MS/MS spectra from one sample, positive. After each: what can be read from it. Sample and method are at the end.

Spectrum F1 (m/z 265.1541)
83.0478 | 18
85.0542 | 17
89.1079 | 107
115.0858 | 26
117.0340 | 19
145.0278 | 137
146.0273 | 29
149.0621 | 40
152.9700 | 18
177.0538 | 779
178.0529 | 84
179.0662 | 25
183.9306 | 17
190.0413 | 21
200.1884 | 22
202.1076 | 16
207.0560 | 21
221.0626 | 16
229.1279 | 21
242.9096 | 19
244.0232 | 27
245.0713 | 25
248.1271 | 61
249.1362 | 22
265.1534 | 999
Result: C14H20N2O3, seen as [M+H]+; assigned to Feruloylputrescine, COc1cc(C=CC(=O)NCCCCN)ccc1O. (p = 0.95). RT = 1.2 min.
Peaks:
- 89.1079 C4H13N2+ (piece *NCCCCN)
- 145.0278 C9H5O2+
- 177.0538 C10H9O3+ feruloyl acylium
- 248.1271 C14H18NO3+
- 265.1534 C14H21N2O3+ (precursor)
Possible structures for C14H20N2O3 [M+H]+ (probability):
- Feruloylputrescine, COc1cc(C=CC(=O)NCCCCN)ccc1O: 0.95
- none of these: 0.05

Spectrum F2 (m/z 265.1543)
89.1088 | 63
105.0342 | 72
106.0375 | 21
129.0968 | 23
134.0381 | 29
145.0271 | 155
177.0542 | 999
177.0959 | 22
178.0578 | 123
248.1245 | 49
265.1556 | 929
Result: C14H20N2O3, seen as [M+H]+; assigned to Feruloylputrescine, COc1cc(C=CC(=O)NCCCCN)ccc1O. (p = 0.97). RT = 1.3 min.
Peaks:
- 105.0342 C7H5O+
- 145.0271 C9H5O2+
- 177.0542 C10H9O3+ feruloyl acylium
- 265.1556 C14H21N2O3+ (precursor)
Possible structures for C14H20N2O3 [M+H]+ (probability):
- Feruloylputrescine, COc1cc(C=CC(=O)NCCCCN)ccc1O: 0.97
- none of these: 0.03

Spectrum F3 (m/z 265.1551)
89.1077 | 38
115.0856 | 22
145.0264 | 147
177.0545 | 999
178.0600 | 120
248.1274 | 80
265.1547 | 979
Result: Formula C14H20N2O3, ion [M+H]+. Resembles Feruloylputrescine (O(C)c1cc(C=CC(=O)NCCCCN)ccc1O) but not peak for peak; possibly an isomer. RT = 1.3 min.
Peaks:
- 89.1077 C4H13N2+
- 115.0856 C5H11N2O+
- 145.0264 C9H5O2+
- 177.0545 C10H9O3+
- 248.1274 C14H18NO3+
- 265.1547 C14H21N2O3+ (precursor)

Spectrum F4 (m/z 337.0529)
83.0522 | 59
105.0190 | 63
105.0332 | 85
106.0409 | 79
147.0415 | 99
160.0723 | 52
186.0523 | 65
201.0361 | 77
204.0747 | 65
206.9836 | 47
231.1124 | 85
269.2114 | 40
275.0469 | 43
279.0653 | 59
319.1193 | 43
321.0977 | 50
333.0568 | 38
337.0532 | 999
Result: C13H14NaO9+; most likely C13H14O9 as [M+Na]+. No structure assigned. Another ion of the same compound would help confirm this. (p = 0.92). RT = 1.3 min.
Peaks:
- 105.0190 C3H5O4+
- 105.0332 C7H5O+
- 147.0415 C7H8NaO2+
- 201.0361 C6H10NaO6+
- 337.0532 C13H14NaO9+ (precursor)

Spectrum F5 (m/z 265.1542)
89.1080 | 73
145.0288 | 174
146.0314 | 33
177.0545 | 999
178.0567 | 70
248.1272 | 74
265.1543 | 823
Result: C14H20N2O3, seen as [M+H]+; assigned to Feruloylputrescine, COc1cc(C=CC(=O)NCCCCN)ccc1O. Class: Cinnamic acids and derivatives. (p = 0.99). RT = 1.3 min.
Peaks:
- 89.1080 C4H13N2+ (piece *NCCCCN)
- 145.0288 C9H5O2+
- 177.0545 C10H9O3+ feruloyl acylium
- 248.1272 C14H18NO3+
- 265.1543 C14H21N2O3+ (precursor)
Possible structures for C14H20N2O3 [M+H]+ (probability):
- Feruloylputrescine, COc1cc(C=CC(=O)NCCCCN)ccc1O: 0.99
- none of these: 0.01

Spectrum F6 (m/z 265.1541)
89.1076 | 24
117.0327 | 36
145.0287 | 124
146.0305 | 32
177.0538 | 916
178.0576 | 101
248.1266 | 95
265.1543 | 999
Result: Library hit: Feruloylputrescine; C14H20N2O3; [M+H]+; C(=Cc1ccc(O)c(OC)c1)C(=O)NCCCCN. Regioisomers cannot be ruled out by MS2. RT = 1.4 min.
Peaks:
- 89.1076 C4H13N2+ (piece *NCCCCN)
- 117.0327 C8H5O+
- 145.0287 C9H5O2+
- 177.0538 C10H9O3+ feruloyl acylium
- 248.1266 C14H18NO3+
- 265.1543 C14H21N2O3+ (precursor)

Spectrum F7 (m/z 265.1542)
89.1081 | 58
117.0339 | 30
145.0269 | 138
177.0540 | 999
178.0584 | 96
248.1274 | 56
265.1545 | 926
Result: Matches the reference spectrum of Feruloylputrescine. Formula C14H20N2O3, ion [M+H]+, structure C(=O)(C=Cc1ccc(O)c(OC)c1)NCCCCN. Stereochemistry is not determined. RT = 1.5 min.
Peaks:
- 89.1081 C4H13N2+ (piece *NCCCCN)
- 117.0339 C8H5O+
- 145.0269 C9H5O2+
- 177.0540 C10H9O3+ feruloyl acylium
- 248.1274 C14H18NO3+
- 265.1545 C14H21N2O3+ (precursor)

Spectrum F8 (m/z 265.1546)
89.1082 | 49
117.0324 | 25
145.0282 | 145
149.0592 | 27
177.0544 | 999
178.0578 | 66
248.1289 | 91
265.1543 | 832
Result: Putatively Feruloylputrescine (C14H20N2O3, [M+H]+): COc1cc(C=CC(=O)NCCCCN)ccc1O Regioisomers cannot be ruled out by MS2. RT = 1.5 min.
Peaks:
- 89.1082 C4H13N2+ (piece *NCCCCN)
- 117.0324 C8H5O+
- 145.0282 C9H5O2+
- 149.0592 C9H9O2+ (piece *C=Cc1ccc(O)c(OC)c1)
- 177.0544 C10H9O3+ feruloyl acylium
- 248.1289 C14H18NO3+
- 265.1543 C14H21N2O3+ (precursor)

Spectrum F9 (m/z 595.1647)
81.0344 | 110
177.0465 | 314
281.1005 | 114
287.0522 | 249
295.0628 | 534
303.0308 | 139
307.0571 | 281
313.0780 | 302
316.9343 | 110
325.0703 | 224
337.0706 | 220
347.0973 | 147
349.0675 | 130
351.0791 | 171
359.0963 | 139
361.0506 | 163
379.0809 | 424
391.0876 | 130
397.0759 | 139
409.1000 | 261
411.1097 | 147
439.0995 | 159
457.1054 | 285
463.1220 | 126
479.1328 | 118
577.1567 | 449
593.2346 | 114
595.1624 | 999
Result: The ion is C27H31O15+. (p = 1.00). RT = 1.6 min.
Peaks:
- 81.0344 C5H5O+
- 281.1005 C14H17O6+
- 287.0522 C15H11O6+
- 295.0628 C10H15O10+
- 303.0308 C11H11O10+
- 307.0571 C18H11O5+
- 313.0780 C10H17O11+
- 325.0703 C18H13O6+
- 337.0706 C19H13O6+
- 347.0973 C14H19O10+
- 359.0963 C15H19O10+
- 361.0506 C17H13O9+
- 391.0876 C15H19O12+
- 397.0759 C17H17O11+
- 409.1000 C15H21O13+
- 463.1220 C22H23O11+
- 479.1328 C26H23O9+
- 577.1567 C27H29O14+
- 595.1624 C27H31O15+ (precursor)

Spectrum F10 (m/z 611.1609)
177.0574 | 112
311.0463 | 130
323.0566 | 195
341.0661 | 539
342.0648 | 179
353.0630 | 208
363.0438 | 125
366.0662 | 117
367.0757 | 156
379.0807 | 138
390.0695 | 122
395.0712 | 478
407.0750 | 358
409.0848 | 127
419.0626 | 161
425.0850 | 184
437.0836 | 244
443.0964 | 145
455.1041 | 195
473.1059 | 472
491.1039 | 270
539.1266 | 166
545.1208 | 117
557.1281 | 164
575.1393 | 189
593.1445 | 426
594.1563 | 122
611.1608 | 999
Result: The ion is C27H31O16+. (p = 1.00). RT = 1.7 min.
Peaks:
- 341.0661 C18H13O7+
- 353.0630 C19H13O7+
- 409.0848 C11H21O16+
- 443.0964 C22H19O10+
- 455.1041 C16H23O15+
- 473.1059 C23H21O11+
- 491.1039 C19H23O15+
- 557.1281 C27H25O13+
- 575.1393 C27H27O14+
- 593.1445 C27H29O15+
- 611.1608 C27H31O16+ (precursor)

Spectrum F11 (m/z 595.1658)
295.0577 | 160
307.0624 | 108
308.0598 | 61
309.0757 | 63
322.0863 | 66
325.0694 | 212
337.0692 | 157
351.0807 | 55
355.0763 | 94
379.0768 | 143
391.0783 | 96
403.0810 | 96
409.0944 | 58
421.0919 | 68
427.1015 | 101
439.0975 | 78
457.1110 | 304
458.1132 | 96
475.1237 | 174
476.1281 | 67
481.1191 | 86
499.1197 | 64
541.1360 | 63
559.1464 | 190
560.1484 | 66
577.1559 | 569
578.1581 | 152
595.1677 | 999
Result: Neutral formula C27H30O15 ([M+H]+); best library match Vicenin 2, SMILES O=c1cc(-c2ccc(O)cc2)oc2c(C3OC(CO)C(O)C(O)C3O)c(O)c(C3OC(CO)C(O)C(O)C3O)c(O)c12. RT = 1.8 min.
Peaks:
- 295.0577 C17H11O5+
- 307.0624 C11H15O10+
- 309.0757 C18H13O5+
- 325.0694 C18H13O6+
- 337.0692 C19H13O6+
- 409.0944 C15H21O13+
- 427.1015 C22H19O9+
- 457.1110 C23H21O10+
- 475.1237 C23H23O11+
- 481.1191 C18H25O15+
- 499.1197 C25H23O11+
- 541.1360 C27H25O12+
- 559.1464 C27H27O13+
- 577.1559 C27H29O14+
- 595.1677 C27H31O15+ (precursor)

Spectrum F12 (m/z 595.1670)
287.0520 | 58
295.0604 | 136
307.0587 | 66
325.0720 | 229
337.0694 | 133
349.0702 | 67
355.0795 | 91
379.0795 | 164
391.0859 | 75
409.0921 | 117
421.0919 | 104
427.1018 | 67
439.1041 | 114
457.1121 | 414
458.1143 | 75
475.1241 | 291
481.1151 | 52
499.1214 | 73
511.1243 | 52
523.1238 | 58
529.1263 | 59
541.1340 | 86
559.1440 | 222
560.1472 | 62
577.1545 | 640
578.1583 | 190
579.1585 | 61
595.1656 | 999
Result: [M+H]+ of Vicenin 2 (C27H30O15); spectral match. O=c1cc(-c2ccc(O)cc2)oc2c(C3OC(CO)C(O)C(O)C3O)c(O)c(C3OC(CO)C(O)C(O)C3O)c(O)c12. RT = 1.8 min.
Peaks:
- 295.0604 C17H11O5+
- 307.0587 C18H11O5+
- 325.0720 C18H13O6+
- 337.0694 C19H13O6+
- 355.0795 C19H15O7+
- 391.0859 C15H19O12+
- 409.0921 C15H21O13+
- 427.1018 C22H19O9+
- 439.1041 C16H23O14+
- 457.1121 C23H21O10+
- 475.1241 C23H23O11+
- 499.1214 C25H23O11+
- 511.1243 C26H23O11+
- 523.1238 C27H23O11+
- 541.1340 C27H25O12+
- 559.1440 C27H27O13+
- 577.1545 C27H29O14+
- 595.1656 C27H31O15+ (precursor)

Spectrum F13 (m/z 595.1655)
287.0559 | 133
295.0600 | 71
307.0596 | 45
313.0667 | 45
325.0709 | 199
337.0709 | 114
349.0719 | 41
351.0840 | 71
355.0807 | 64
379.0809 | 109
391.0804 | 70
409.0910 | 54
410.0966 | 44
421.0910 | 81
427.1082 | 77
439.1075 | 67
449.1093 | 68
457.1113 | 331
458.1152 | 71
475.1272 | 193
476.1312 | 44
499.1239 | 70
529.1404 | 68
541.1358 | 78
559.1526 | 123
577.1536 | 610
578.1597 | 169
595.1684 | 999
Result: C27H30O15, [M+H]+: Vicenin 2 or an isomer (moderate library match). O=c1cc(-c2ccc(O)cc2)oc2c(C3OC(CO)C(O)C(O)C3O)c(O)c(C3OC(CO)C(O)C(O)C3O)c(O)c12. RT = 1.8 min.
Peaks:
- 295.0600 C17H11O5+
- 307.0596 C18H11O5+
- 325.0709 C18H13O6+
- 337.0709 C19H13O6+
- 349.0719 C13H17O11+
- 351.0840 C20H15O6+
- 355.0807 C19H15O7+
- 439.1075 C16H23O14+
- 457.1113 C23H21O10+
- 499.1239 C25H23O11+
- 541.1358 C27H25O12+
- 577.1536 C27H29O14+
- 595.1684 C27H31O15+ (precursor)

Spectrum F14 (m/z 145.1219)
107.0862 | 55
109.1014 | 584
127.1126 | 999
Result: C8H17O2+; most likely C8H16O2 as [M+H]+. No structure assigned. (p = 0.91). RT = 1.9 min.
Peaks:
- 109.1014 C8H13+
- 127.1126 C8H15O+
Possible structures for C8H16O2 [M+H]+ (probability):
- 1-(2-methyloxolan-2-yl)propan-1-ol, CCC(O)C1(C)CCCO1: 0.08
- 1-(oxepan-2-yl)ethanol, CC(O)C1CCCCCO1: 0.05
- 2,2,4,4-Tetramethyl-1,3-cyclobutanediol, CC1(C)C(O)C(C)(C)C1O: 0.04
- none of these: 0.83

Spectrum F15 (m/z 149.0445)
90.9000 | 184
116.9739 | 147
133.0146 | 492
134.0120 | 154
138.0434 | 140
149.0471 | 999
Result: Unassigned. RT = 2.4 min

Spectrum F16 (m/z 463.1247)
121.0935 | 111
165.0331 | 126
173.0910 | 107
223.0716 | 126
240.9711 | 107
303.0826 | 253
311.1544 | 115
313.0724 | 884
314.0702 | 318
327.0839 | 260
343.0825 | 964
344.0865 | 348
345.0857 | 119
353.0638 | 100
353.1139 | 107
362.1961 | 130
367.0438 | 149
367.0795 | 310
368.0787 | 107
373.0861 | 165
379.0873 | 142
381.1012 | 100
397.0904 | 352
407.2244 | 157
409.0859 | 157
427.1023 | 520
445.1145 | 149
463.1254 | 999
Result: The ion is C22H23O11+. (p = 0.99). RT = 2.4 min.
Peaks:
- 303.0826 C16H15O6+
- 327.0839 C18H15O6+
- 343.0825 C18H15O7+
- 353.0638 C19H13O7+
- 367.0438 C19H11O8+
- 367.0795 C20H15O7+
- 397.0904 C21H17O8+
- 427.1023 C22H19O9+
- 445.1145 C22H21O10+
- 463.1254 C22H23O11+ (precursor)

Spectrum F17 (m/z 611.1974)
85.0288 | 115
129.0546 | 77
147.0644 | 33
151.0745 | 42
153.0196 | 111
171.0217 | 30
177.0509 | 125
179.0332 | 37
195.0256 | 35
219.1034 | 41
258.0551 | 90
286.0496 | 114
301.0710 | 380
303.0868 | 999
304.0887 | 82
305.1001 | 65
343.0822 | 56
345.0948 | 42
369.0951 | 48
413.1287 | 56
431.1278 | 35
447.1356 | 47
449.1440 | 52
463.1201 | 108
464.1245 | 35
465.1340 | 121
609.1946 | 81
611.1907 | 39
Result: Level 3: C28H34O15 | [M+H]+ | Hesperidin or isomer | C1(c2ccc(OC)c(O)c2)CC(=O)c2c(O)cc(OC3OC(COC4OC(C)C(O)C(O)C4O)C(O)C(O)C3O)cc2O1 The isomer Neohesperidin (COc1ccc(C2CC(=O)c3c(O)cc(OC4OC(CO)C(O)C(O)C4OC4OC(C)C(O)C(O)C4O)cc3O2)cc1O) fits about as well. RT = 2.5 min.
Peaks:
- 85.0288 C4H5O2+
- 129.0546 C6H9O3+
- 147.0644 C6H11O4+
- 179.0332 C9H7O4+
- 301.0710 C16H13O6+
- 303.0868 C16H15O6+
- 345.0948 C18H17O7+
- 369.0951 C20H17O7+
- 413.1287 C15H25O13+
- 447.1356 C15H27O15+
- 449.1440 C22H25O10+
- 465.1340 C22H25O11+
- 611.1907 C28H35O15+ (precursor)

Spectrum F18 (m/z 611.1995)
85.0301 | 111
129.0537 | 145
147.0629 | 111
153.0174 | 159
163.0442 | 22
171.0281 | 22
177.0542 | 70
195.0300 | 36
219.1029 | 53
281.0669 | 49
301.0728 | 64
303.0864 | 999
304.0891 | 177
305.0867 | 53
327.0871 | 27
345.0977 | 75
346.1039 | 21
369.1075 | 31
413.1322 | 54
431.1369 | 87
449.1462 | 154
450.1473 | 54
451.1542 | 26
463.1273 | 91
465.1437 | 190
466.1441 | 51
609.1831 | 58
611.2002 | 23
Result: [M+H]+ of C28H34O15. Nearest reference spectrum Hesperidin, COc1ccc(C2CC(=O)c3c(O)cc(OC4OC(COC5OC(C)C(O)C(O)C5O)C(O)C(O)C4O)cc3O2)cc1O; the fit is partial, so an isomer is as likely. Could also be Neohesperidin (COc1ccc(C2CC(=O)c3c(O)cc(OC4OC(CO)C(O)C(O)C4OC4OC(C)C(O)C(O)C4O)cc3O2)cc1O). RT = 2.5 min.
Peaks:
- 129.0537 C6H9O3+
- 153.0174 C7H5O4+
- 171.0281 C7H7O5+
- 177.0542 C10H9O3+
- 281.0669 C13H13O7+
- 301.0728 C9H17O11+
- 303.0864 C16H15O6+
- 305.0867 C12H17O9+
- 327.0871 C18H15O6+
- 345.0977 C18H17O7+
- 431.1369 C15H27O14+
- 611.2002 C28H35O15+ (precursor)

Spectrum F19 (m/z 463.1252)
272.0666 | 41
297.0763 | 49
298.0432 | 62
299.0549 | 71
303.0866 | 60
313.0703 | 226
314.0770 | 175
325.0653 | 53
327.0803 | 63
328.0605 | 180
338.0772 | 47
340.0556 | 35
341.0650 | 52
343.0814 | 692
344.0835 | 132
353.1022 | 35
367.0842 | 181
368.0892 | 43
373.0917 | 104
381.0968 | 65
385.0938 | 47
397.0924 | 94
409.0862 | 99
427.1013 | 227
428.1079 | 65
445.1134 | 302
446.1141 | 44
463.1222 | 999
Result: Formula C22H22O11, ion [M+H]+. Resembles Scoparin (COc1cc(-c2cc(=O)c3c(O)cc(O)c(C4OC(CO)C(O)C(O)C4O)c3o2)ccc1O) but not peak for peak; possibly an isomer. The spectrum does not separate it from Isoscoparin (COc1cc(-c2cc(=O)c3c(O)c(C4OC(CO)C(O)C(O)C4O)c(O)cc3o2)ccc1O). RT = 2.5 min.
Peaks:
- 313.0703 C17H13O6+
- 343.0814 C18H15O7+
- 353.1022 C20H17O6+
- 373.0917 C19H17O8+
- 385.0938 C20H17O8+
- 397.0924 C21H17O8+
- 427.1013 C22H19O9+
- 445.1134 C22H21O10+
- 463.1222 C22H23O11+ (precursor)

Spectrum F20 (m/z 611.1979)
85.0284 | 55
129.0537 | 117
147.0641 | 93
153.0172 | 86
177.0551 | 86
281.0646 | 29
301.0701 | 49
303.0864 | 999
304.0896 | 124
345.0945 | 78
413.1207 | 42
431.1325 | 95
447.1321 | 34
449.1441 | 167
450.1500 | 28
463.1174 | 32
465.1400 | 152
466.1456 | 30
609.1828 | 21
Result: Level 2: Hesperidin | C28H34O15 | [M+H]+ | COc1ccc(C2CC(=O)c3c(O)cc(OC4OC(COC5OC(C)C(O)C(O)C5O)C(O)C(O)C4O)cc3O2)cc1O Alternative with the same formula: Neohesperidin (COc1ccc(C2CC(=O)c3c(O)cc(OC4OC(CO)C(O)C(O)C4OC4OC(C)C(O)C(O)C4O)cc3O2)cc1O). RT = 2.5 min.
Peaks:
- 85.0284 C4H5O2+
- 129.0537 C6H9O3+
- 147.0641 C6H11O4+
- 153.0172 C7H5O4+
- 177.0551 C10H9O3+
- 303.0864 C16H15O6+
- 345.0945 C18H17O7+
- 413.1207 C22H21O8+
- 431.1325 C22H23O9+
- 447.1321 C15H27O15+
- 449.1441 C22H25O10+
- 465.1400 C22H25O11+

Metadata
Source: Citrus sinensis
Mass spectrometer: maXis 4G
Run details: extract: ethanol (100%); material: leaf
Project: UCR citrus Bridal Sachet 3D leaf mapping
